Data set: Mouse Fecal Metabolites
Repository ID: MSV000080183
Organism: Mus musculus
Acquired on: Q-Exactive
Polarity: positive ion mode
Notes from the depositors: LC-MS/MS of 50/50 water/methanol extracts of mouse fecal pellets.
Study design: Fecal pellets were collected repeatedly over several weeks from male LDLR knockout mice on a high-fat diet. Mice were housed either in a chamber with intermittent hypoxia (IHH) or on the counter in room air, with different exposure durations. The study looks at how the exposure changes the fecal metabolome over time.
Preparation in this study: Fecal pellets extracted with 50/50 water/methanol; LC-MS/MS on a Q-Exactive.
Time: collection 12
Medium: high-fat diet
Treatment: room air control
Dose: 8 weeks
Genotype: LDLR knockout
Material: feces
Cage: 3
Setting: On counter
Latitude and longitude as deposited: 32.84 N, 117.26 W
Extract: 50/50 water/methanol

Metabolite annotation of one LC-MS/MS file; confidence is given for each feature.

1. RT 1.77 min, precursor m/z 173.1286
60.0560:33 70.0654:100[C4H8N+] 72.0810:84[C4H10N+] 84.0809:74[C5H10N+ (C3H7NO2 lost)] 86.0965:58[C5H12N+ (C3H5NO2 lost)] 112.0871:20 115.0867:42[C5H11N2O+ (C3H6O lost)] 129.1024:51[C6H13N2O+ (C2H4O lost)] 156.1020:25[C8H14NO2+ (NH3 lost)] 157.1085:48
Result: Ion formula C8H17N2O2+; adduct and structure open. Estimated probability 0.96.

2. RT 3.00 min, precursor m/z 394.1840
70.0654:20[C4H8N+] 81.0700:17[C6H9+] 86.0965:41[C5H12N+] 95.0855:19[C7H11+] 126.0221:55 137.0599:42[C8H9O2+] 163.0753:63[C10H11O2+] 175.0755:100[C11H11O2+] 235.0963:85[C13H15O4+] 334.1675:17
Result: Ion formula C18H29NNaO7+; adduct and structure open. Another ion of the same compound would help confirm this. Estimated probability 0.91.

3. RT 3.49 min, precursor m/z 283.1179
161.0961:37[C11H13O+] 173.0599:59[C11H9O2+] 188.0835:48[C12H12O2+•] 189.0912:79[C12H13O2+ (C2H6O4 lost)] 205.0862:59[C12H13O3+ (C2H6O3 lost)] 206.0932:25[C12H14O3+•] 221.1173:100[C13H17O3+ (CH2O3 lost)] 237.1120:65[C13H17O4+ (CH2O2 lost)] 237.1640:24 265.1070:20[C14H17O5+ (H2O lost)]
Result: Best ion formula, uncertain: C14H19O6+. Estimated probability 0.69.

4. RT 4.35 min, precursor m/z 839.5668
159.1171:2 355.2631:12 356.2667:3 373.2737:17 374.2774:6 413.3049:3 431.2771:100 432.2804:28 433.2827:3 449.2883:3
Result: Ion formula C48H80NaO10+; adduct and structure open. Likely class: Steroids and steroid derivatives. Estimated probability 1.00.

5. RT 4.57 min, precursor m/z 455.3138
81.0700:11[C6H9+] 85.0284:7 95.0855:14[C7H11+] 107.0856:8[C8H11+] 109.1013:12[C8H13+] 121.1013:10[C9H13+] 133.1013:8[C10H13+] 149.0964:14[C10H13O+] 165.0910:7 455.3133:100[C29H43O4+ (precursor)]
Result: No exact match. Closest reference: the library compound, COC(=O)C1(C)CCC2(C)CCC3(C)C(=C2C1)CC(=O)C1C2(C)CCC(O)C(C)(C)C2CCC13C ([M+H]+ 485.3625), shifted by -30.0470 (-C2H6). So [M+H]+ of C29H42O4. The formula is firmer than the structure.

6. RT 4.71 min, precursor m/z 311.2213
57.0704:39[C4H9+] 67.0545:41[C5H7+] 81.0700:82[C6H9+] 93.0708:41[C7H9+] 95.0855:83[C7H11+] 107.0492:78[C7H7O+] 109.1013:51[C8H13+] 149.0598:56[C9H9O2+] 161.0960:81[C11H13O+] 221.1171:100
Result: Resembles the [M+H]+ spectrum of FA 18:2;O (m/z 297.2424); the precursor differs by +O -H2. Ion C18H31O4+, neutral C18H30O4. The link is tentative.

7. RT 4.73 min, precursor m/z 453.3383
95.0854:73[C7H11+] 107.0856:68[C8H11+] 109.1012:61[C8H13+] 119.0856:65[C9H11+] 121.1013:62[C9H13+] 133.1014:53[C10H13+] 159.1170:53[C12H15+] 187.1481:68[C14H19+] 189.1639:83[C14H21+] 201.1639:100[C15H21+]
Result: Formula only (level 4): ion C30H45O3+; adduct uncertain.

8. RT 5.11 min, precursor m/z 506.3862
86.0965:73[C5H12N+] 104.1070:13[C5H14NO+] 132.1021:100[C6H14NO2+] 135.1170:13[C10H15+] 184.0735:28[C9H12O4+•] 215.1794:14[C16H23+] 321.2571:20 339.2681:27 470.3632:63[C30H48NO3+ (2 H2O lost)] 471.3665:27
Result: Best ion formula, uncertain: C30H52NO5+. Estimated probability 0.53.
Ranked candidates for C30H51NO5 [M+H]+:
  leucinodeoxycholic acid, CC(C)CC(NC(=O)CCC(C)C1CCC2C3CCC4CC(O)CCC4(C)C3CC(O)C12C)C(=O)O (0.19)
  Ile-DCA, CCC(C)C(NC(=O)CCC(C)C1CCC2C3CCC4CC(O)CCC4(C)C3CC(O)C12C)C(=O)O (0.08)
  other (0.73)

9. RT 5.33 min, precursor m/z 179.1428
67.0546:45[C5H7+] 81.0700:92[C6H9+ (C6H10O lost)] 95.0855:84[C7H11+ (C5H8O lost)] 109.1012:30[C8H13+ (C4H6O lost)] 119.0857:30[C9H11+ (C3H8O lost)] 121.1014:25[C9H13+ (C3H6O lost)] 133.1014:22[C10H13+ (C2H6O lost)] 135.1170:25[C10H15+ (C2H4O lost)] 161.1325:74[C12H17+ (H2O lost)] 179.1430:100[C12H19O+ (precursor)]
Result: Ion formula C12H19O+; adduct and structure open. Estimated probability 1.00.

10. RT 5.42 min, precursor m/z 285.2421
57.0704:100[C4H9+] 67.0545:20[C5H7+] 69.0702:46[C5H9+] 71.0858:20[C5H11+] 81.0701:32[C6H9+] 83.0857:40[C6H11+] 95.0856:43[C7H11+] 97.1013:38[C7H13+] 109.1013:44[C8H13+] 127.1119:54[C8H15O+]
Result: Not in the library, but it fragments like FA 14:1 offset by +58.0419 = +C3H6O. So [M+H]+ of C17H32O3. Treat the relationship as a lead only.

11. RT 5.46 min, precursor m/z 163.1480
67.0545:12[C5H7+ (C7H12 lost)] 79.0544:17[C6H7+ (C6H12 lost)] 81.0700:39[C6H9+ (C6H10 lost)] 93.0699:39[C7H9+ (C5H10 lost)] 95.0855:33[C7H11+ (C5H8 lost)] 107.0856:66[C8H11+ (C4H8 lost)] 113.9638:20 121.1013:47[C9H13+ (C3H6 lost)] 135.1170:12[C10H15+ (C2H4 lost)] 163.1481:100[C12H19+ (precursor)]
Result: Ion formula C12H19+; adduct and structure open. Possibly formed in the source. Estimated probability 1.00.
